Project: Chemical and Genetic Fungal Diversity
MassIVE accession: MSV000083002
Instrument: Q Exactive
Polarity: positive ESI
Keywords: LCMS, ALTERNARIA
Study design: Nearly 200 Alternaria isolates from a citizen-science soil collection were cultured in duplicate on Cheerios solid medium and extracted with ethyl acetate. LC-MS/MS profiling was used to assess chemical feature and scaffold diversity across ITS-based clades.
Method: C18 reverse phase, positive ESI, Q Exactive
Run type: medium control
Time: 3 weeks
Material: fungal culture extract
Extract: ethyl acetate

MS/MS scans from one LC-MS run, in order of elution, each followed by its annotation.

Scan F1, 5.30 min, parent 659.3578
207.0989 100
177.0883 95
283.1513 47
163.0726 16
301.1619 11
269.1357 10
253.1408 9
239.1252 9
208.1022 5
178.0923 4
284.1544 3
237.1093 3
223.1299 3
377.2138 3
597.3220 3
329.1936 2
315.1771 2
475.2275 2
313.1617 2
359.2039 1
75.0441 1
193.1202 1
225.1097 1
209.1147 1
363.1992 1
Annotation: Not annotated.

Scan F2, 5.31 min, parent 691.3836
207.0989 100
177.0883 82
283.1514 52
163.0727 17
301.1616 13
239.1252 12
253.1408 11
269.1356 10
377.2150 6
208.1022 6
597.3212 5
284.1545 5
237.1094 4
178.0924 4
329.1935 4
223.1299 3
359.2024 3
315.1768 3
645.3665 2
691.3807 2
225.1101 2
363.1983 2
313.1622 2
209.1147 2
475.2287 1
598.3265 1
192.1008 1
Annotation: No confident match or formula.

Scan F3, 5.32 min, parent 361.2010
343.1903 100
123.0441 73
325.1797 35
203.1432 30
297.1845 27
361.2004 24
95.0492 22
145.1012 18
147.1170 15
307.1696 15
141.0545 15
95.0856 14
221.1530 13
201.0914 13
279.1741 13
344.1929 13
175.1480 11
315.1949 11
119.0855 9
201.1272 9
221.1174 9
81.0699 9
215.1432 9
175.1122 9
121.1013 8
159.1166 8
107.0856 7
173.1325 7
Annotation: The ion is C21H29O5+. Class: Prenol lipids. Confidence 1.00.

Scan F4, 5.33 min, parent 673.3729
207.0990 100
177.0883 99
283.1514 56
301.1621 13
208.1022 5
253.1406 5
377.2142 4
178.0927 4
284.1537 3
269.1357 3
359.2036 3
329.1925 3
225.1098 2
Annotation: No confident match or formula.

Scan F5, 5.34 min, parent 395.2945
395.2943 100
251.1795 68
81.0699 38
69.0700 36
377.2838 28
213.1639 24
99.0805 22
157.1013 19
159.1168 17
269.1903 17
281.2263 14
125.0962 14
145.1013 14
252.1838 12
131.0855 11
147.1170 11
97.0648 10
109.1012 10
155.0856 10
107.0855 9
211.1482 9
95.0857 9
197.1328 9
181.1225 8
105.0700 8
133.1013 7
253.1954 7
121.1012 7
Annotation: Fragments: 377.2838 C27H37O+, 251.1795 C19H23+, 213.1639 C16H21+, 99.0805 C6H11O+, 81.0699 C6H9+, 69.0700 C5H9+. The ion is C27H39O2+. Confidence 1.00.

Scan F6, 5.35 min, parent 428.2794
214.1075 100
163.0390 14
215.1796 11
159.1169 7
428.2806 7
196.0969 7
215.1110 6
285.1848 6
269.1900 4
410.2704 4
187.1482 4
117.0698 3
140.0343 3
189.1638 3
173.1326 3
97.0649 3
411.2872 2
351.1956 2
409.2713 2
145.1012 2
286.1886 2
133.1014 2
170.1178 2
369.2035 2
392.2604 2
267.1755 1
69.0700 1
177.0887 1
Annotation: Fragment formulas: 215.1796 C16H23+, 214.1075 C10H16NO4+, 163.0390 C9H7O3+. The ion is C26H38NO4+. Confidence 0.93.

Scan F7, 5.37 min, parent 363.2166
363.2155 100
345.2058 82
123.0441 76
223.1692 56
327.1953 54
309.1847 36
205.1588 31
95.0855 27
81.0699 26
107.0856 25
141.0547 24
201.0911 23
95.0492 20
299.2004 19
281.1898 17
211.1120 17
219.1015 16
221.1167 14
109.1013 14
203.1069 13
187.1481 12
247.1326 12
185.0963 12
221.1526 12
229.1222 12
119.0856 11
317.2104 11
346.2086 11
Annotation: Assigned ions: 345.2058 C21H29O4+, 327.1953 C21H27O3+, 223.1692 C14H23O2+, 123.0441 C7H7O2+. The ion is C21H31O5+. Class: Prenol lipids. Confidence 1.00.

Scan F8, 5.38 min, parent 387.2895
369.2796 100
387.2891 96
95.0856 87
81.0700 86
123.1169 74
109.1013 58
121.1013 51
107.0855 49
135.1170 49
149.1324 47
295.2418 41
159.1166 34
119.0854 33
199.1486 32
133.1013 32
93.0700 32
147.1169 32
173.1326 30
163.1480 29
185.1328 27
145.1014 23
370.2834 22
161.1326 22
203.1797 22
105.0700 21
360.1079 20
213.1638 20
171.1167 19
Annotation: Fragments: 369.2796 C25H37O2+, 95.0856 C7H11+, 81.0700 C6H9+. The ion is C25H39O3+. Class: Prenol lipids. Confidence 1.00.

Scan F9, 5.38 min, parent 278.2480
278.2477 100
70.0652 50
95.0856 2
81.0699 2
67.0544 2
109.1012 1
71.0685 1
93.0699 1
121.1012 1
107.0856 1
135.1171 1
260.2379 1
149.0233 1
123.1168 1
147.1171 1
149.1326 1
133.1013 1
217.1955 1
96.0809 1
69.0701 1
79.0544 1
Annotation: Main product ions: 95.0856 C7H11+, 81.0699 C6H9+, 70.0652 C4H8N+. The ion is C18H32NO+. Confidence 0.99.

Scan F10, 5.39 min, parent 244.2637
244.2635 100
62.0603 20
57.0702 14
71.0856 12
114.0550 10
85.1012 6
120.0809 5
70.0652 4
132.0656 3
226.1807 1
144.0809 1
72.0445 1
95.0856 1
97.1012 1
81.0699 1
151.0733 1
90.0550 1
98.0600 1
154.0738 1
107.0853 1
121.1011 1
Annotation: Fragments: 95.0856 C7H11+, 85.1012 C6H13+, 71.0856 C5H11+, 70.0652 C4H8N+, 62.0603 C2H8NO+, 57.0702 C4H9+. Ion C15H34NO+, likely [M+H]+ of C15H33NO; structure open. Confidence 0.94.
Chance of each structure for C15H33NO [M+H]+: 0.15 2-(tridecan-2-ylamino)ethanol, CCCCCCCCCCCC(C)NCCO | 0.85 not listed

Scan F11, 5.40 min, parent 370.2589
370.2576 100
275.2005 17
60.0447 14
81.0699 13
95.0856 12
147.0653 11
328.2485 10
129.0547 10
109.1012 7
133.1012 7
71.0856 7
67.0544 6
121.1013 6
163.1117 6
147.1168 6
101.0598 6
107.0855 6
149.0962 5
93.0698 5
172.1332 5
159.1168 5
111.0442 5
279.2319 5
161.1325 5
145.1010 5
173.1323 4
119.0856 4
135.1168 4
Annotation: Fragment formulas: 275.2005 C18H27O2+, 60.0447 C2H6NO+. The ion is C20H36NO5+. Confidence 0.99.

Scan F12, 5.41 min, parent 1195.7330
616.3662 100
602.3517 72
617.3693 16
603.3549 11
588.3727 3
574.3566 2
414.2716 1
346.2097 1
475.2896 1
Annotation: Unknown.

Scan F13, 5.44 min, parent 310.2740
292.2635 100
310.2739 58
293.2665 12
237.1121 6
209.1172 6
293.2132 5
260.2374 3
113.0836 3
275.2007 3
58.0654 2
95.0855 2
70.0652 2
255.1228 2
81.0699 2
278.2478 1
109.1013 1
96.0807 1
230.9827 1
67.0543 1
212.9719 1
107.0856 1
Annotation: The ion is C19H36NO2+. Confidence 1.00.

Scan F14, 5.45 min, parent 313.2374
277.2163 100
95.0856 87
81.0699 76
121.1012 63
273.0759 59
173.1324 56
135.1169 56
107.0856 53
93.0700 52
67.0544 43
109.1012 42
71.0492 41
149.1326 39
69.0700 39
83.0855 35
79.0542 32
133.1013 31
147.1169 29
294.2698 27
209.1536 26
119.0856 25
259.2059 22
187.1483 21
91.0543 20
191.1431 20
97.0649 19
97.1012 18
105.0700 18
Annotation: Fragment formulas: 277.2163 C18H29O2+, 135.1169 C10H15+, 121.1012 C9H13+, 107.0856 C8H11+, 95.0856 C7H11+, 81.0699 C6H9+. Level 3: related to FA 18:2;O, with +O (+15.9949 Da). That gives C18H32O4 ([M+H]+). Treat the relationship as a lead only.

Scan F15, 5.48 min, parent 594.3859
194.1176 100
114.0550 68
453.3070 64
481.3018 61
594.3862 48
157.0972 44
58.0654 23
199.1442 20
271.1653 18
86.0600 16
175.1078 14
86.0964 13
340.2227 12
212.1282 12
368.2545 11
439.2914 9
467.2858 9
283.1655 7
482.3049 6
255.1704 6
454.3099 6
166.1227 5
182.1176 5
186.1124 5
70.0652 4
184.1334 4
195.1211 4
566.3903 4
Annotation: The ion is C30H52N5O7+. Class: Peptidomimetics. Confidence 1.00.

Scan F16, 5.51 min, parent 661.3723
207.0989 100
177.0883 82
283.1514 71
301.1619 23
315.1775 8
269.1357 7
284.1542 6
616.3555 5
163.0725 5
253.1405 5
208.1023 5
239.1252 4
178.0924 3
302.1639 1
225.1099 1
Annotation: No annotation.

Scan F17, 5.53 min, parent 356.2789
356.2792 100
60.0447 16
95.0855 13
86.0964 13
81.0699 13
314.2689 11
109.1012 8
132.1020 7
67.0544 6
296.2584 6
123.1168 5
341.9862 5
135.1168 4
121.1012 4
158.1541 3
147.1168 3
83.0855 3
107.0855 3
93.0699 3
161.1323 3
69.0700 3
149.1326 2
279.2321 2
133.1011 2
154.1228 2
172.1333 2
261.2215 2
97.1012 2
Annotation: Main product ions: 95.0855 C7H11+, 86.0964 C5H12N+, 60.0447 C2H6NO+. The ion is C20H38NO4+. Confidence 1.00.

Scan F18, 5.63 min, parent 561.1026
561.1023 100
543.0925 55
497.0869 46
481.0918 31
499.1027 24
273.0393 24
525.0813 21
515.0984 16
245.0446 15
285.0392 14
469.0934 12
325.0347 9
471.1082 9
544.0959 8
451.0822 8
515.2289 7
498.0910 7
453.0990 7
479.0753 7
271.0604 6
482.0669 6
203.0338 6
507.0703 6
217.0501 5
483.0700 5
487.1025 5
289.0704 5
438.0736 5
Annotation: Fragments: 543.0925 C29H19O11+, 499.1027 C28H19O9+, 497.0869 C28H17O9+, 481.0918 C28H17O8+. The ion is C29H21O12+. Confidence 0.99.

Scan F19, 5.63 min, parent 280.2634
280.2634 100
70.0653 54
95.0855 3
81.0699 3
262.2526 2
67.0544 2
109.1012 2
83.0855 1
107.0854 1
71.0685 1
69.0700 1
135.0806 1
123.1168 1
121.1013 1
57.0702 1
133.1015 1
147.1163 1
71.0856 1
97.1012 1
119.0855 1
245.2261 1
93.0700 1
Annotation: Main product ions: 95.0855 C7H11+, 70.0653 C4H8N+. The ion is C18H34NO+. Confidence 0.99.

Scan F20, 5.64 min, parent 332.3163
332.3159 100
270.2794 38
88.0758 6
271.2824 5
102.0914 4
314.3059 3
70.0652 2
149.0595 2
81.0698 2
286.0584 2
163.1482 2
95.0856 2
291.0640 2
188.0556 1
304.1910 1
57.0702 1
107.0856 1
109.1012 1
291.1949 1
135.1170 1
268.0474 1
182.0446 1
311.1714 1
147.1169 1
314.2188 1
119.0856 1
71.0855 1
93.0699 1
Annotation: The ion is C19H42NO3+. Confidence 0.97.

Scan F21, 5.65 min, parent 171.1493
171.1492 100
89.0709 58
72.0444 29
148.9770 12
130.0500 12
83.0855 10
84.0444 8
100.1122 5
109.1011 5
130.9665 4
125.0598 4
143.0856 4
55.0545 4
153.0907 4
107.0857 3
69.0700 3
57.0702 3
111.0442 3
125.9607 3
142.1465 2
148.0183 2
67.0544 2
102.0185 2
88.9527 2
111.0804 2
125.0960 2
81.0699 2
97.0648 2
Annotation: Fragment formulas: 89.0709 C3H9N2O+, 72.0444 C3H6NO+. Ion C9H19N2O+, likely [M+H]+ of C9H18N2O; structure open. Confidence 0.92.
Chance of each structure for C9H18N2O [M+H]+: 0.14 3-Cyclohexyl-1,1-dimethylurea, CN(C)C(=O)NC1CCCCC1 | 0.86 not listed

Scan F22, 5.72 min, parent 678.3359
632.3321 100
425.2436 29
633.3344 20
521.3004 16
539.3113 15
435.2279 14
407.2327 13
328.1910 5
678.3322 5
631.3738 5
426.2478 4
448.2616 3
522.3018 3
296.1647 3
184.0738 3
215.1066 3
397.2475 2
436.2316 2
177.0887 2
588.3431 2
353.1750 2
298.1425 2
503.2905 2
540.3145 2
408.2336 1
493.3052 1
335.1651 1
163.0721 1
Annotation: Unassigned.
